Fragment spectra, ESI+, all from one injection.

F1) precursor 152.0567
picco 152.0568 int. 100 precursor
picco 136.0141 int. 1
picco 135.0301 int. 4 C5H3N4O+ (loss of NH3)
picco 134.0600 int. 4
picco 130.0168 int. 1
picco 129.0204 int. 1
picco 128.9860 int. 1
picco 128.0454 int. 5
picco 128.0193 int. 2
picco 123.0917 int. 1
picco 111.9680 int. 1
picco 110.0350 int. 12 C4H4N3O+ (loss of CH2N2)
picco 109.0511 int. 1 C4H5N4+ (loss of HNCO)
picco 100.0244 int. 1
-> Ion formula C5H6N5O+; adduct and structure open. Class: Imidazopyrimidines. It comes off at 23 s.

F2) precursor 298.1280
picco 281.1211 int. 3
picco 280.1481 int. 3
picco 280.1178 int. 89 C14H18NO5+ (loss of H2O)
picco 276.0748 int. 14
picco 263.1117 int. 8
picco 262.1337 int. 4
picco 262.1073 int. 85 C14H16NO4+ (loss of 2 H2O)
picco 252.1232 int. 10 C13H18NO4+ (loss of CH2O2)
picco 244.0963 int. 8 C14H14NO3+ (loss of 3 H2O)
picco 235.1172 int. 7
picco 234.1128 int. 100 C13H16NO3+ (loss of CH2O2 + H2O)
picco 220.0966 int. 2 C12H14NO3+ (loss of C2H6O3)
picco 216.1027 int. 11 C13H14NO2+ (loss of CH6O4)
picco 198.0918 int. 17 C13H12NO+ (loss of CH8O5)
picco 180.1480 int. 2
picco 174.0917 int. 3 C11H12NO+ (loss of C3H8O5)
picco 166.0869 int. 8 C9H12NO2+ (loss of C5H8O4)
picco 162.0920 int. 2 C10H12NO+ (loss of C4H8O5)
picco 156.0813 int. 11 C11H10N+ (loss of C3H10O6)
picco 146.0115 int. 2
picco 144.0809 int. 14 C10H10N+ (loss of C4H10O6)
picco 136.0398 int. 4
picco 132.0808 int. 20 C9H10N+ (loss of C5H10O6)
picco 131.0578 int. 15
picco 131.0496 int. 3 C9H7O+ (loss of C5H13NO5)
picco 130.0656 int. 10 C9H8N+ (loss of C5H12O6)
picco 123.0920 int. 4
picco 120.0809 int. 43 C8H10N+ (loss of C6H10O6)
picco 115.0391 int. 3
picco 108.0448 int. 3
picco 103.0542 int. 3 C8H7+ (loss of C6H13NO6)
picco 91.0542 int. 15 C7H7+
picco 87.0316 int. 4
picco 85.0287 int. 4 C4H5O2+
picco 84.0811 int. 3
picco 70.0655 int. 4
-> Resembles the [M+H]+ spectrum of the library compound (O=CC(NC(Cc1ccccc1)C(=O)O)C(O)C(O)C(O)CO, m/z 328.1391); the precursor differs by -CH2O. So [M+H]+ of C14H19NO6. Treat the relationship as a lead only. It comes off at 32 s.

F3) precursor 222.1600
picco 222.1609 int. 100 precursor
picco 178.1231 int. 9 C11H16NO+ (loss of CH4N2)
picco 163.1232 int. 6 C10H15N2+ (loss of C2H5NO)
picco 163.0754 int. 7
picco 119.0493 int. 11 C8H7O+ (loss of C4H13N3)
picco 97.0759 int. 33 C5H9N2+ (loss of C7H11NO)
picco 58.0657 int. 11 C3H8N+ (loss of C9H12N2O)
-> Ion formula probably C12H20N3O+. It comes off at 117 s.

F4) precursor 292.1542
picco 292.1543 int. 100 precursor
picco 274.1437 int. 45 C16H20NO3+ (loss of H2O)
picco 246.1494 int. 19 C15H20NO2+ (loss of CH2O2)
picco 133.0523 int. 3
picco 112.0984 int. 3
picco 84.0809 int. 4 C5H10N+
picco 55.0401 int. 3
-> Likely formula C16H21NO4 ([M+H]+, ion C16H22NO4+). It comes off at 125 s.
Possible structures for C16H21NO4 [M+H]+ (probability): 0.21 O=C1CC2CC3C(=O)C4(O)N5CCCC13C4(C2)C(O)CC5; 0.04 O=C1C=C2C(O)(CCCN3CCC4=CCC(O)CC423)CO1; 0.75 none of these

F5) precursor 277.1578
picco 277.1582 int. 15 precursor
picco 253.8816 int. 5
picco 197.8900 int. 4
picco 120.0810 int. 5 C8H10N+ (loss of C4H15NO3S)
picco 118.0687 int. 100 C5H12NS+ (loss of C7H13NO3)
picco 101.9425 int. 3
picco 78.0755 int. 3
picco 70.0656 int. 42 C4H8N+
picco 68.9402 int. 3
picco 61.0112 int. 5 C2H5S+
-> Likely formula C12H24N2O3S ([M+H]+, ion C12H25N2O3S+). Class: Carboxylic acids and derivatives. It comes off at 126 s.

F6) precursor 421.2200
picco 421.2200 int. 100 precursor
picco 404.2197 int. 1
picco 403.2092 int. 11 C21H32NaO6+ (loss of H2O)
picco 282.2128 int. 1
-> Ion formula C21H34NaO7+; adduct and structure open. It comes off at 127 s.

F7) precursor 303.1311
picco 303.1318 int. 100 precursor
picco 297.3105 int. 4
picco 196.8575 int. 3
picco 185.1299 int. 3
picco 184.0531 int. 3 C12H8O2+•
picco 143.1181 int. 6 C7H15N2O+ (loss of C7H5NaO3)
picco 91.9100 int. 3
picco 90.0005 int. 3
picco 86.0966 int. 24 C5H12N+
picco 72.0812 int. 13 C4H10N+
picco 63.0302 int. 2
picco 54.9489 int. 3
-> Tyrosyl-Valine, CC(C)C(NC(=O)C(N)Cc1ccc(O)cc1)C(=O)O or a close isomer (C14H20N2O4, [M+Na]+). Class: Carboxylic acids and derivatives. Another ion of the same compound would help confirm this. It comes off at 131 s.

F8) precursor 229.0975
picco 229.0978 int. 100 precursor
picco 216.1642 int. 3
picco 190.7970 int. 4
picco 188.0717 int. 4 C11H10NO2+ (loss of C2H3N)
picco 184.0953 int. 6
picco 183.0921 int. 83 C12H11N2+ (loss of CH2O2)
picco 84.0810 int. 3
picco 72.0810 int. 5
picco 70.0657 int. 5 C4H8N+ (loss of C9H5NO2)
-> Ion formula probably C13H13N2O2+. It comes off at 136 s.
Possible structures for C13H12N2O2 [M+H]+ (probability): 0.32 CC1=NC(C(=O)O)Cc2c1[nH]c1ccccc21; 0.68 none of these

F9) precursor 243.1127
picco 243.1130 int. 48 precursor
picco 215.1183 int. 100 C13H15N2O+ (loss of CO)
picco 130.0859 int. 10
picco 91.9119 int. 8
picco 88.8896 int. 6
picco 86.0968 int. 15
picco 76.0895 int. 6
picco 70.0656 int. 86 C4H8N+ (loss of C10H7NO2)
-> Likely formula C14H14N2O2 ([M+H]+, ion C14H15N2O2+). It comes off at 143 s.
Possible structures (probability): 0.50 O=C1NC(=Cc2ccccc2)C(=O)N2CCCC12 as [M+H]+; 0.07 O=C1NC(C(O)c2ccccc2)C(=O)N2CCCC12 as [M+H-H2O]+; 0.06 cyclo(tyrosyl-prolyl), O=C1NC(Cc2ccc(O)cc2)C(=O)N2CCCC12 as [M+H-H2O]+; 0.04 Penicillatide B, O=C1NC(O)(Cc2ccccc2)C(=O)N2CCCC12 as [M+H-H2O]+; 0.03 cyclo(-L-Phe-D-6-Hyp), O=C1C(Cc2ccccc2)N=C(O)C2(O)CCCN12 as [M+H-H2O]+; 0.30 none of these

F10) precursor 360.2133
picco 330.9831 int. 2
picco 327.8020 int. 2
picco 279.0595 int. 2
picco 275.0260 int. 2
picco 243.1338 int. 28 C11H19N2O4+ (loss of C5H11NO2)
picco 229.2741 int. 2
picco 229.1188 int. 36 C10H17N2O4+ (loss of C6H13NO2)
picco 201.1232 int. 49 C9H17N2O3+ (loss of C7H13NO3)
picco 197.1290 int. 12 C10H17N2O2+ (loss of C6H13NO4)
picco 189.1242 int. 3
picco 186.1246 int. 4
picco 183.1133 int. 8 C9H15N2O2+ (loss of C7H15NO4)
picco 174.0877 int. 17 C6H12N3O3+ (loss of C10H18O3)
picco 171.1133 int. 4
picco 143.1188 int. 12 C7H15N2O+
picco 132.1019 int. 15 C6H14NO2+
picco 129.1026 int. 2
picco 127.0750 int. 2
picco 102.0551 int. 20 C4H8NO2+
picco 86.0966 int. 19 C5H12N+
picco 84.0811 int. 3
picco 72.0811 int. 100 C4H10N+
picco 70.0657 int. 4 C4H8N+
picco 55.0549 int. 2
-> Likely formula C16H29N3O6 ([M+H]+, ion C16H30N3O6+). It comes off at 144 s.

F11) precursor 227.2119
picco 227.2122 int. 75 precursor
picco 157.1422 int. 4
picco 156.1387 int. 100 C9H18NO+ (loss of C4H9N)
picco 86.0967 int. 7 C5H12N+ (loss of C8H15NO)
picco 86.0478 int. 3
-> Ion formula C13H27N2O+; adduct and structure open. It comes off at 144 s.

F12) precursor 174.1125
picco 174.1133 int. 54 precursor
picco 157.1092 int. 4
picco 156.1023 int. 28 C8H14NO2+ (loss of H2O)
picco 151.9380 int. 8
picco 150.0150 int. 5
picco 142.0870 int. 15 C7H12NO2+ (loss of CH4O)
picco 134.0606 int. 6
picco 132.9043 int. 3
picco 132.0813 int. 6
picco 130.0318 int. 3
picco 128.1084 int. 3
picco 128.0706 int. 27 C6H10NO2+ (loss of C2H6O)
picco 127.0995 int. 41
picco 126.0916 int. 100 C7H12NO+ (loss of CH4O2)
picco 112.0764 int. 8 C6H10NO+ (loss of C2H6O2)
picco 99.0680 int. 23
picco 98.0602 int. 68 C5H8NO+ (loss of C3H8O2)
picco 88.0213 int. 3
picco 82.9845 int. 3
picco 71.0734 int. 4
-> Likely formula C8H15NO3 ([M+H]+, ion C8H16NO3+). It comes off at 152 s.

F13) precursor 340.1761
picco 340.1779 int. 53 precursor
picco 287.8840 int. 7
picco 281.1024 int. 7 C14H17O6+ (loss of C3H9N)
picco 161.0601 int. 11 C10H9O2+ (loss of C7H17NO4)
picco 133.0645 int. 46 C9H9O+
picco 105.0702 int. 14 C8H9+
picco 85.0287 int. 100 C4H5O2+
picco 70.9417 int. 6
picco 70.0658 int. 5 C4H8N+
picco 62.0294 int. 5
picco 60.0814 int. 8 C3H10N+
-> Ion formula C17H26NO6+; adduct and structure open. Class: Fatty Acyls. It comes off at 163 s.

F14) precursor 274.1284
picco 274.1288 int. 10 precursor
picco 232.9280 int. 31
picco 214.9185 int. 9
picco 214.1083 int. 41 C10H16NO4+ (loss of C2H4O2)
picco 210.1129 int. 14 C11H16NO3+ (loss of CH2O2 + H2O)
picco 186.1124 int. 11 C9H16NO3+ (loss of C3H4O3)
picco 140.1071 int. 100 C8H14NO+ (loss of C4H6O5)
picco 113.8377 int. 7
picco 111.0442 int. 41 C6H7O2+ (loss of C6H13NO4)
picco 104.0707 int. 15 C4H10NO2+ (loss of C8H10O4)
picco 91.9112 int. 9
picco 91.8766 int. 7
picco 86.0602 int. 13 C4H8NO+ (loss of C8H12O5)
picco 85.9303 int. 6
picco 84.9600 int. 11
picco 84.0809 int. 8 C5H10N+ (loss of C7H10O6)
picco 84.0449 int. 8 C4H6NO+ (loss of C8H14O5)
picco 83.0496 int. 8 C5H7O+ (loss of C7H13NO5)
picco 78.9786 int. 8
picco 74.9517 int. 6
-> Ion formula C12H20NO6+; adduct and structure open. It comes off at 166 s.

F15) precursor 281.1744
picco 263.1656 int. 50 C16H23O3+ (loss of H2O)
picco 245.1536 int. 45 C16H21O2+ (loss of 2 H2O)
picco 223.1343 int. 6
picco 217.1595 int. 25 C15H21O+ (loss of CH2O2 + H2O)
picco 211.1129 int. 25 C15H15O+ (loss of CH10O3)
picco 207.1024 int. 9
picco 205.1224 int. 100 C13H17O2+ (loss of C3H8O2)
picco 199.1490 int. 22 C15H19+ (loss of CH6O4)
picco 187.1130 int. 7 C13H15O+ (loss of C3H10O3)
picco 175.1126 int. 8
picco 161.0967 int. 11
picco 159.1175 int. 42 C12H15+ (loss of C4H10O4)
picco 157.1019 int. 10
picco 143.0861 int. 7 C11H11+ (loss of C5H14O4)
picco 129.1413 int. 5
picco 125.0966 int. 4
picco 95.0857 int. 7
picco 85.0652 int. 7
picco 73.0156 int. 4
picco 50.0466 int. 4
-> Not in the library, but it fragments like 10,12-dihydroxy-9-methyl-4,13-dimethylene-6-oxatricyclo[7.4.0.0<3,7>]tridecan- 5-one (C=C1C(=O)OC2CC3(C)C(O)CC(O)C(=C)C3CC12) offset by +16.0313 = +CH4. Formula C16H24O4, [M+H]+. The link is tentative. It comes off at 169 s.

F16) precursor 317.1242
picco 317.1225 int. 6 precursor
picco 300.1171 int. 10
picco 299.2006 int. 7
picco 299.1137 int. 100 C15H15N4O3+ (loss of H2O)
picco 285.0969 int. 15
picco 274.1181 int. 14 C14H16N3O3+ (loss of HNCO)
picco 268.0959 int. 4
picco 253.1946 int. 4
picco 228.1134 int. 24 C13H14N3O+ (loss of C2H3NO3)
picco 214.0977 int. 16 C12H12N3O+ (loss of C3H5NO3)
picco 212.0823 int. 3
picco 198.1026 int. 9 C12H12N3+ (loss of C3H5NO4)
picco 196.0866 int. 3
picco 133.1018 int. 2
picco 125.0969 int. 2
picco 107.0853 int. 2
-> Likely formula C15H16N4O4 ([M+H]+, ion C15H17N4O4+). Class: Pteridines and derivatives. It comes off at 177 s.

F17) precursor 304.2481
picco 304.2486 int. 94 precursor
picco 286.2383 int. 78 C16H32NO3+ (loss of H2O)
picco 268.2272 int. 100 C16H30NO2+ (loss of 2 H2O)
picco 257.1904 int. 5
picco 251.2018 int. 10 C16H27O2+ (loss of 2 H2O + NH3)
picco 250.2182 int. 30
picco 215.1811 int. 6
picco 193.8718 int. 6
picco 180.1021 int. 63
picco 166.0870 int. 7
picco 162.0559 int. 9
picco 161.1327 int. 6 C12H17+ (loss of C4H17NO4)
picco 159.1183 int. 6
picco 145.1015 int. 8 C11H13+ (loss of C5H21NO4)
picco 141.8145 int. 6
picco 137.0965 int. 6 C9H13O+ (loss of C7H21NO3)
picco 135.1171 int. 11 C10H15+ (loss of C6H19NO4)
picco 133.1018 int. 5 C10H13+ (loss of C6H21NO4)
picco 131.0856 int. 6 C10H11+ (loss of C6H23NO4)
picco 129.1265 int. 5
picco 124.0760 int. 6 C7H10NO+ (loss of C9H24O3)
picco 123.1171 int. 6 C9H15+ (loss of C7H19NO4)
picco 121.1015 int. 9 C9H13+ (loss of C7H21NO4)
picco 119.0855 int. 9 C9H11+ (loss of C7H23NO4)
picco 109.1018 int. 25 C8H13+ (loss of C8H21NO4)
picco 107.0858 int. 10 C8H11+ (loss of C8H23NO4)
picco 95.0855 int. 44 C7H11+
picco 93.0702 int. 8 C7H9+
picco 81.0701 int. 44 C6H9+
picco 70.0656 int. 9 C4H8N+
picco 69.0703 int. 7 C5H9+
picco 67.0548 int. 8 C5H7+
-> Likely formula C16H33NO4 ([M+H]+, ion C16H34NO4+). It comes off at 185 s.

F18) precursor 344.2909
picco 344.2907 int. 60 precursor
picco 327.1652 int. 8
picco 325.3110 int. 4
picco 322.2356 int. 4
picco 292.2559 int. 4
picco 202.0846 int. 5
picco 184.1696 int. 28 C11H22NO+ (loss of C7H16N2O2)
picco 133.1336 int. 85 C6H17N2O+
picco 116.1070 int. 100 C6H14NO+
picco 99.0809 int. 4
picco 98.0967 int. 19 C6H12N+
picco 86.0966 int. 66 C5H12N+
picco 50.9167 int. 4
-> Likely formula C18H37N3O3 ([M+H]+, ion C18H38N3O3+). Class: Carboxylic acids and derivatives. It comes off at 196 s.

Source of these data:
Sample origin: Rattus norvegicus
Acquired on: Q Exactive
Preparation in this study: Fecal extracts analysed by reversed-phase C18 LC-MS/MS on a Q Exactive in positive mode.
Run details: material: feces; setting: normal light-dark cycle; treatment: prebiotic diet
Project: ONR Primary - Rat - fecal
MassIVE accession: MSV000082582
